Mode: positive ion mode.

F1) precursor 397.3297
> 57.0705, 39%
> 67.0547, 54% [C5H7+]
> 69.0704, 20%
> 71.0860, 17%
> 79.0545, 21% [C6H7+]
> 81.0702, 99% [C6H9+]
> 83.0859, 25% [C6H11+]
> 93.0700, 43% [C7H9+]
> 95.0857, 100% [C7H11+]
> 97.1012, 20% [C7H13+]
> 105.0700, 17% [C8H9+]
> 107.0855, 33% [C8H11+]
> 109.1012, 53% [C8H13+]
> 119.0853, 16% [C9H11+]
> 121.1010, 58% [C9H13+]
> 123.1167, 21% [C9H15+]
> 135.1163, 50% [C10H15+]
> 147.1164, 15% [C11H15+]
> 149.1321, 43% [C11H17+]
> 163.1475, 25% [C12H19+]
> 165.0544, 19%
> 169.1583, 18%
> 177.1631, 16% [C13H21+]
> 225.1844, 17% [C14H25O2+]
> 343.2974, 21%
> 361.3085, 82% [C24H41O2+ (2 H2O lost)]
> 362.3109, 18%
> 379.3188, 36% [C24H43O3+ (H2O lost)]
Call: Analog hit: FA 20:2 | [M+H]+ | delta +88.0524 | +C4H8O2. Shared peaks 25, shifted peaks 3. That gives C24H44O4 ([M+H]+). Treat the relationship as a lead only. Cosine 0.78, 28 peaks. tR 538 s.

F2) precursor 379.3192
> 57.0705, 34%
> 67.0548, 61% [C5H7+]
> 69.0704, 20%
> 79.0547, 26% [C6H7+]
> 81.0702, 100% [C6H9+]
> 83.0859, 22% [C6H11+]
> 93.0701, 46% [C7H9+]
> 95.0857, 94% [C7H11+]
> 97.0649, 13% [C6H9O+]
> 97.1013, 16% [C7H13+]
> 105.0701, 25% [C8H9+]
> 107.0856, 42% [C8H11+]
> 109.1012, 52% [C8H13+]
> 119.0854, 15% [C9H11+]
> 121.1010, 61% [C9H13+]
> 123.1168, 20% [C9H15+]
> 131.0852, 15%
> 133.1008, 17% [C10H13+]
> 135.1165, 49% [C10H15+]
> 147.1163, 13% [C11H15+]
> 149.1321, 41% [C11H17+]
> 161.1318, 13% [C12H17+]
> 163.1475, 21% [C12H19+]
> 177.1626, 14% [C13H21+]
> 343.2973, 19%
> 361.3086, 83% [C24H41O2+ (H2O lost)]
> 362.3099, 15%
> 379.3179, 33% [precursor]
Call: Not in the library, but it fragments like FA 20:2 offset by +70.0419 = +C4H6O. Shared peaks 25, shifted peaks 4. So [M+H]+ of C24H42O3. The scaffold is a hypothesis. Possibly an in-source product of F1. tR 538 s.

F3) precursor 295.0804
> 105.0180, 3%
> 115.0389, 13% [C5H7O3+]
> 129.0178, 19% [C5H5O4+]
> 133.0497, 7% [C5H9O4+]
> 149.0233, 12% [C8H5O3+]
> 157.0491, 100% [C7H9O4+]
> 158.0525, 11%
> 173.0595, 4%
> 189.0541, 10% [C11H9O3+]
> 190.0627, 14% [C11H10O3+•]
> 203.0693, 14% [C12H11O3+ (C2H4O4 lost)]
> 205.0856, 23% [C12H13O3+ (C2H2O4 lost)]
> 219.0653, 11% [C12H11O4+ (C2H4O3 lost)]
> 221.0804, 10% [C12H13O4+ (C2H2O3 lost)]
> 223.0951, 12% [C12H15O4+ (C2O3 lost)]
> 231.0646, 56% [C13H11O4+ (CH2O2 + H2O lost)]
> 231.1005, 5%
> 232.0683, 4%
> 233.0804, 4% [C13H13O4+ (CH2O3 lost)]
> 249.0756, 10% [C13H13O5+ (CH2O2 lost)]
> 277.0697, 83% [C14H13O6+ (H2O lost)]
> 278.0741, 9%
Call: Likely formula C14H14O7 ([M+H]+, ion C14H15O7+). Estimated probability 0.86. tR 538 s.

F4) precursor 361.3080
> 57.0705, 15% [C4H9+]
> 67.0548, 38% [C5H7+]
> 69.0704, 16% [C5H9+]
> 79.0545, 35% [C6H7+]
> 81.0703, 66% [C6H9+]
> 83.0859, 11% [C6H11+]
> 91.0545, 13% [C7H7+]
> 93.0702, 65% [C7H9+]
> 95.0858, 59% [C7H11+]
> 105.0700, 23% [C8H9+]
> 107.0857, 49% [C8H11+]
> 109.1012, 36% [C8H13+]
> 119.0856, 18% [C9H11+]
> 121.1012, 91% [C9H13+]
> 123.1169, 15% [C9H15+]
> 131.0857, 16% [C10H11+]
> 133.1010, 12% [C10H13+]
> 135.1166, 53% [C10H15+]
> 145.1013, 15% [C11H13+]
> 149.1320, 27% [C11H17+]
> 163.1483, 13% [C12H19+]
> 177.1638, 15% [C13H21+]
> 191.1794, 19% [C14H23+]
> 205.1955, 14% [C15H25+]
> 219.1741, 18% [C15H23O+]
> 277.2165, 13% [C18H29O2+ (C6H12 lost)]
> 343.2983, 27% [C24H39O+ (H2O lost)]
> 361.3086, 100% [precursor]
Call: Ion formula C24H41O2+; adduct and structure open. Class: Fatty Acyls. Estimated probability 1.00. May be an in-source fragment of F1. tR 540 s.

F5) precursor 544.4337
> 146.9817, 5%
> 162.0545, 13% [C9H8NO2+]
> 192.0650, 7% [C10H10NO3+]
> 262.1794, 100% [C16H24NO2+]
> 263.1828, 8%
> 265.2517, 11% [C18H33O+]
> 274.1796, 10% [C17H24NO2+]
> 288.1961, 5% [C18H26NO2+]
> 300.1935, 7%
> 304.1895, 51% [C18H26NO3+]
> 305.1931, 5%
> 496.4121, 8% [C33H54NO2+ (CH4O2 lost)]
> 508.4120, 10% [C34H54NO2+ (2 H2O lost)]
> 526.4225, 4% [C34H56NO3+ (H2O lost)]
> 544.4335, 27% [precursor]
Call: Best ion formula, uncertain: C34H58NO4+. Estimated probability 0.78. tR 540 s.

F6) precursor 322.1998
> 202.0857, 6%
> 243.1373, 4% [C16H19O2+ (C2H9NO2 lost)]
> 261.1474, 4%
> 286.1792, 21% [C18H24NO2+ (2 H2O lost)]
> 304.1896, 100% [C18H26NO3+ (H2O lost)]
> 305.1929, 13%
Call: Likely formula C18H27NO4 ([M+H]+, ion C18H28NO4+). Estimated probability 0.90. tR 544 s.

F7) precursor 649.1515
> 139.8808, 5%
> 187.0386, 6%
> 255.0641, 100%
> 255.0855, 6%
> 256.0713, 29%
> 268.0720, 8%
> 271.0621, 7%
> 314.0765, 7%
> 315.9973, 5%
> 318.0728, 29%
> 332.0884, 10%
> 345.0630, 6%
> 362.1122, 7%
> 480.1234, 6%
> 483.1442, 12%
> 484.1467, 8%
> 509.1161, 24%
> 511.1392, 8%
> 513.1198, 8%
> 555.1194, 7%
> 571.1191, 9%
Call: Unassigned. tR 544 s.

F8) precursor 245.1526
> 55.0549, 5% [C4H7+]
> 67.0548, 4%
> 79.0548, 3%
> 81.0702, 18% [C6H9+]
> 95.0857, 23% [C7H11+]
> 107.0495, 9% [C7H7O+]
> 121.0645, 8% [C8H9O+]
> 133.0645, 16% [C9H9O+]
> 135.0438, 100% [C8H7O2+]
> 136.0475, 7%
> 141.0910, 3%
> 145.0643, 23% [C10H9O+]
> 147.0800, 16% [C10H11O+ (C6H10O lost)]
> 149.0599, 7% [C9H9O2+ (C7H12 lost)]
> 157.0644, 21% [C11H9O+ (C5H12O lost)]
> 159.0804, 21% [C11H11O+ (C5H10O lost)]
> 161.0591, 46% [C10H9O2+ (C6H12 lost)]
> 161.0959, 10% [C11H13O+ (C5H8O lost)]
> 163.0752, 4% [C10H11O2+ (C6H10 lost)]
> 171.0798, 26% [C12H11O+ (C4H10O lost)]
> 173.0959, 5% [C12H13O+ (C4H8O lost)]
> 185.0957, 30% [C13H13O+ (C3H8O lost)]
> 198.1043, 3%
> 199.1110, 14% [C14H15O+ (C2H6O lost)]
> 227.1435, 10% [C16H19O+ (H2O lost)]
> 245.1529, 75% [precursor]
Call: Ion formula C16H21O2+; adduct and structure open. Estimated probability 0.99. tR 545 s.

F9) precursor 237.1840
> 67.0550, 3%
> 81.0703, 4% [C6H9+]
> 87.0444, 3%
> 93.0701, 3%
> 95.0860, 12% [C7H11+]
> 97.0656, 3%
> 105.0340, 4%
> 107.0857, 3%
> 109.1014, 13% [C8H13+]
> 111.0809, 3%
> 121.1011, 5% [C9H13+]
> 127.1114, 3%
> 135.1170, 6% [C10H15+]
> 137.0960, 16% [C9H13O+]
> 149.0963, 5% [C10H13O+ (C5H12O lost)]
> 177.0911, 3%
> 177.1267, 3%
> 191.1794, 17% [C14H23+ (CH2O2 lost)]
> 219.1737, 100% [C15H23O+ (H2O lost)]
> 220.1775, 10%
> 237.1844, 4% [precursor]
Call: Ion formula C15H25O2+; adduct and structure open. Estimated probability 1.00. tR 553 s.

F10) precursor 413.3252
> 57.0706, 37%
> 67.0548, 45% [C5H7+]
> 69.0704, 25% [C5H9+]
> 79.0546, 11% [C6H7+]
> 81.0704, 65% [C6H9+]
> 83.0857, 21% [C6H11+]
> 93.0701, 41% [C7H9+]
> 95.0860, 64% [C7H11+]
> 105.0701, 22% [C8H9+]
> 107.0859, 26% [C8H11+]
> 109.1014, 55% [C8H13+]
> 119.0858, 23% [C9H11+]
> 121.1014, 33% [C9H13+]
> 131.0857, 13% [C10H11+]
> 133.1011, 27% [C10H13+]
> 135.1169, 24% [C10H15+]
> 145.1011, 25% [C11H13+]
> 149.1322, 42% [C11H17+]
> 159.1168, 13% [C12H15+]
> 161.1329, 12% [C12H17+]
> 167.1431, 13%
> 181.1591, 19%
> 193.1588, 12%
> 233.1912, 12%
> 331.2995, 11%
> 359.2928, 66% [C24H39O2+ (3 H2O lost)]
> 377.3045, 100% [C24H41O3+ (2 H2O lost)]
> 378.3091, 11%
Call: Level 3: related to the [M+H]+ ion of 13,14-dihydro Prostaglandin F1-alpha, CCCCCC(O)CCC1C(O)CC(O)C1CCCCCCC(=O)O, with +C4H6 (+54.0470 Da). (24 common, 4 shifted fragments) That gives C24H44O5 ([M+H]+). The formula is firmer than the structure. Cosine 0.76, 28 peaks. tR 553 s.

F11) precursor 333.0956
> 229.0852, 100% [C14H13O3+]
> 230.0893, 9%
> 241.0497, 6%
> 255.0643, 63% [C15H11O4+ (C2H6O3 lost)]
> 256.0692, 7%
> 257.0799, 70% [C15H13O4+ (C2H4O3 lost)]
> 258.0836, 8%
> 259.0598, 8%
> 273.0753, 7%
> 283.0589, 12% [C16H11O5+ (CH6O2 lost)]
> 315.0857, 11% [C17H15O6+ (H2O lost)]
> 333.0939, 13% [precursor]
Call: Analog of (R)Semivioxanthin (COc1cc(O)c2c(O)c3c(cc2c1)CC(C)OC3=O); mass difference +58.0055, +C2H2O2. 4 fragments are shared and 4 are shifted. So [M+H]+ of C17H16O7. The formula is firmer than the structure. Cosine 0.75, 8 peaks. tR 554 s.

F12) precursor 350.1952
> 67.0548, 12% [C5H7+]
> 77.0233, 5% [C2H5O3+]
> 81.0703, 19% [C6H9+]
> 93.0702, 5% [C7H9+]
> 95.0858, 16% [C7H11+]
> 109.1013, 7% [C8H13+]
> 123.1169, 4% [C9H15+]
> 145.0646, 3%
> 161.0599, 6% [C10H9O2+]
> 173.0951, 4% [C12H13O+]
> 175.0754, 12% [C11H11O2+]
> 192.0651, 5% [C10H10NO3+]
> 214.1883, 3%
> 286.1815, 6%
> 289.2227, 4%
> 291.6844, 4%
> 304.1891, 100% [C18H26NO3+ (CH2O2 lost)]
> 305.1934, 13%
> 307.2303, 3%
> 315.1576, 3%
> 315.1933, 4%
> 330.8979, 3%
> 332.1839, 23% [C19H26NO4+ (H2O lost)]
> 333.1867, 5%
Call: Likely formula C19H27NO5 ([M+H]+, ion C19H28NO5+). Estimated probability 0.89. tR 560 s.

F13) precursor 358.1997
> 60.0040, 4%
> 71.0866, 4%
> 81.0698, 4%
> 95.0858, 5% [C7H11+]
> 109.1012, 5% [C8H13+]
> 116.0448, 4%
> 121.0648, 79% [C8H9O+]
> 128.8756, 4%
> 131.0489, 100% [C9H7O+]
> 147.0805, 6% [C10H11O+]
> 163.0749, 34% [C10H11O2+]
> 207.1014, 81% [C12H15O3+]
> 208.1036, 7%
> 250.1865, 5%
> 331.1066, 6%
Call: Ion formula C21H28NO4+; adduct and structure open. Estimated probability 1.00. tR 564 s.

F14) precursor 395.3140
> 57.0705, 37%
> 67.0548, 51% [C5H7+]
> 69.0702, 28% [C5H9+]
> 79.0546, 29% [C6H7+]
> 81.0703, 91% [C6H9+]
> 83.0858, 23% [C6H11+]
> 91.0545, 13% [C7H7+]
> 93.0700, 35% [C7H9+]
> 95.0857, 100% [C7H11+]
> 97.0652, 10% [C6H9O+]
> 97.1011, 11% [C7H13+]
> 105.0697, 21% [C8H9+]
> 107.0855, 32% [C8H11+]
> 109.1011, 53% [C8H13+]
> 111.0806, 10% [C7H11O+]
> 119.0855, 21% [C9H11+]
> 121.1011, 36% [C9H13+]
> 131.0852, 11% [C10H11+]
> 133.1008, 32% [C10H13+]
> 135.1166, 28% [C10H15+]
> 147.1163, 12% [C11H15+]
> 149.1322, 36% [C11H17+]
> 161.1322, 35% [C12H17+]
> 173.1320, 11% [C13H17+]
> 181.1584, 24% [C12H21O+]
> 359.2939, 44% [C24H39O2+ (2 H2O lost)]
> 360.2948, 10%
> 377.3040, 73% [C24H41O3+ (H2O lost)]
Call: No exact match. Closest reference: FA 18:2;O3 ([M+H-H2O]+ 311.2217), shifted by +84.0939 (+C6H12). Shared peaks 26, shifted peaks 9. Ion formula C24H43O4+. Likely change: C6H12 more (longer chain). The formula is firmer than the structure. tR 568 s.

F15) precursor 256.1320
> 59.0496, 12% [C3H7O+]
> 91.0544, 28% [C7H7+]
> 95.0856, 7% [C7H11+]
> 105.0335, 100% [C7H5O+]
> 116.0684, 6%
> 117.0697, 55% [C9H9+]
> 134.0965, 11% [C9H12N+]
> 163.0746, 63% [C10H11O2+ (C6H7N lost)]
> 238.1238, 9%
Call: Likely formula C16H17NO2 ([M+H]+, ion C16H18NO2+). Estimated probability 0.94. tR 568 s.
Possible structures (probability): 0.07 N-Benzoyl-L-phenylalaninol, O=C(NC(CO)Cc1ccccc1)c1ccccc1 as [M+H]+ | 0.03 Cinnamyl benzoate, O=C(OCC=Cc1ccccc1)c1ccccc1 as [M+NH4]+ | 0.90 something else

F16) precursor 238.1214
> 59.0498, 35% [C3H7O+]
> 67.0545, 3%
> 87.0443, 5%
> 89.0594, 4%
> 91.0545, 5% [C7H7+]
> 95.0858, 5% [C7H11+]
> 105.0335, 100% [C7H5O+]
> 109.1008, 4%
> 117.0699, 21% [C9H9+]
> 121.1007, 4%
> 122.0599, 8% [C7H8NO+]
> 133.1000, 3%
> 149.0591, 4%
> 163.0746, 62%
> 220.9319, 4%
> 238.1216, 61% [precursor]
Call: Ion formula C16H16NO+; adduct and structure open. Estimated probability 0.96. tR 568 s.

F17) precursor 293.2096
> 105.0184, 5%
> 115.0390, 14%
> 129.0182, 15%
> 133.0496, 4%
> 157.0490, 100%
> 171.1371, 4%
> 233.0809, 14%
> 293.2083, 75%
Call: Unknown. tR 570 s.

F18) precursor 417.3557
> 55.0549, 8% [C4H7+]
> 57.0705, 9% [C4H9+]
> 67.0548, 49% [C5H7+]
> 69.0704, 17% [C5H9+]
> 71.0860, 6% [C5H11+]
> 79.0546, 7% [C6H7+]
> 81.0703, 87% [C6H9+]
> 83.0860, 20% [C6H11+]
> 93.0702, 7% [C7H9+]
> 95.0858, 100% [C7H11+]
> 97.1015, 20% [C7H13+]
> 107.0858, 8% [C8H11+]
> 109.1013, 60% [C8H13+]
> 111.1172, 6% [C8H15+]
> 119.0858, 6% [C9H11+]
> 121.1011, 15% [C9H13+]
> 123.1167, 30% [C9H15+]
> 133.1009, 9% [C10H13+]
> 135.1163, 13% [C10H15+]
> 137.1322, 11% [C10H17+]
> 147.1165, 9% [C11H15+]
> 149.1324, 7% [C11H17+]
> 165.1638, 6% [C12H21+]
> 173.1326, 6% [C13H17+]
> 207.1745, 7% [C14H23O+]
> 345.3148, 13% [C24H41O+ (H8O4 lost)]
> 363.3244, 26% [C24H43O2+ (3 H2O lost)]
> 364.3289, 7%
Call: Likely formula C24H48O5 ([M+H]+, ion C24H49O5+). Estimated probability 0.82. tR 570 s.

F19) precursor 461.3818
> 57.0705, 13% [C4H9+]
> 67.0548, 45% [C5H7+]
> 69.0703, 21% [C5H9+]
> 71.0860, 11% [C5H11+]
> 79.0546, 9% [C6H7+]
> 81.0702, 92% [C6H9+]
> 83.0859, 23% [C6H11+]
> 93.0701, 14% [C7H9+]
> 95.0857, 100% [C7H11+]
> 96.0891, 6%
> 97.1012, 22% [C7H13+]
> 107.0855, 13% [C8H11+]
> 109.1011, 51% [C8H13+]
> 111.1170, 7% [C8H15+]
> 121.1009, 23% [C9H13+]
> 123.1166, 29% [C9H15+]
> 133.1011, 6% [C10H13+]
> 135.1165, 22% [C10H15+]
> 137.1321, 11% [C10H17+]
> 149.1319, 19% [C11H17+]
> 163.1476, 9% [C12H19+]
> 165.1626, 6% [C12H21+]
> 177.1632, 6% [C13H21+]
> 189.1637, 6% [C14H21+]
> 361.3431, 12%
> 379.3542, 11%
> 389.3391, 15% [C26H45O2+ (H8O4 lost)]
> 407.3511, 12% [C26H47O3+ (3 H2O lost)]
Call: Likely formula C26H52O6 ([M+H]+, ion C26H53O6+). Estimated probability 0.94. tR 570 s.
Possible structures for C26H52O6 [M+H]+ (probability): 0.09 CCCCCCCCCC(O)C(O)CCC(O)C(O)CCCCCCCCCCC(=O)O (in silico) | 0.05 2,16,17,21-tetrahydroxyhexacosanoic acid, CCCCCC(O)CCCC(O)C(O)CCCCCCCCCCCCCC(O)C(=O)O | 0.86 something else

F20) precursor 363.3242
> 55.0549, 7% [C4H7+]
> 57.0705, 6% [C4H9+]
> 67.0548, 59% [C5H7+]
> 69.0704, 17% [C5H9+]
> 75.0265, 6%
> 79.0547, 10% [C6H7+]
> 81.0703, 100% [C6H9+]
> 82.0737, 7%
> 83.0860, 20% [C6H11+]
> 93.0702, 10% [C7H9+]
> 95.0858, 97% [C7H11+]
> 96.0893, 5%
> 97.1014, 17% [C7H13+]
> 105.0700, 6% [C8H9+]
> 107.0857, 9% [C8H11+]
> 109.1012, 60% [C8H13+]
> 121.1014, 12% [C9H13+]
> 123.1167, 26% [C9H15+]
> 133.1013, 9% [C10H13+]
> 135.1164, 14% [C10H15+]
> 137.1322, 11% [C10H17+]
> 147.1164, 6% [C11H15+]
> 149.1321, 10% [C11H17+]
> 345.3135, 8% [C24H41O+ (H2O lost)]
> 363.3244, 19% [precursor]
Call: Ion formula C24H43O2+; adduct and structure open. Class: Fatty Acyls. Estimated probability 1.00. Co-elutes with F18, which gives this ion as a fragment: possibly formed in the source. tR 571 s.

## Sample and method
The study covers: Bacteria, Fungi
MS platform: Q Exactive Plus
Study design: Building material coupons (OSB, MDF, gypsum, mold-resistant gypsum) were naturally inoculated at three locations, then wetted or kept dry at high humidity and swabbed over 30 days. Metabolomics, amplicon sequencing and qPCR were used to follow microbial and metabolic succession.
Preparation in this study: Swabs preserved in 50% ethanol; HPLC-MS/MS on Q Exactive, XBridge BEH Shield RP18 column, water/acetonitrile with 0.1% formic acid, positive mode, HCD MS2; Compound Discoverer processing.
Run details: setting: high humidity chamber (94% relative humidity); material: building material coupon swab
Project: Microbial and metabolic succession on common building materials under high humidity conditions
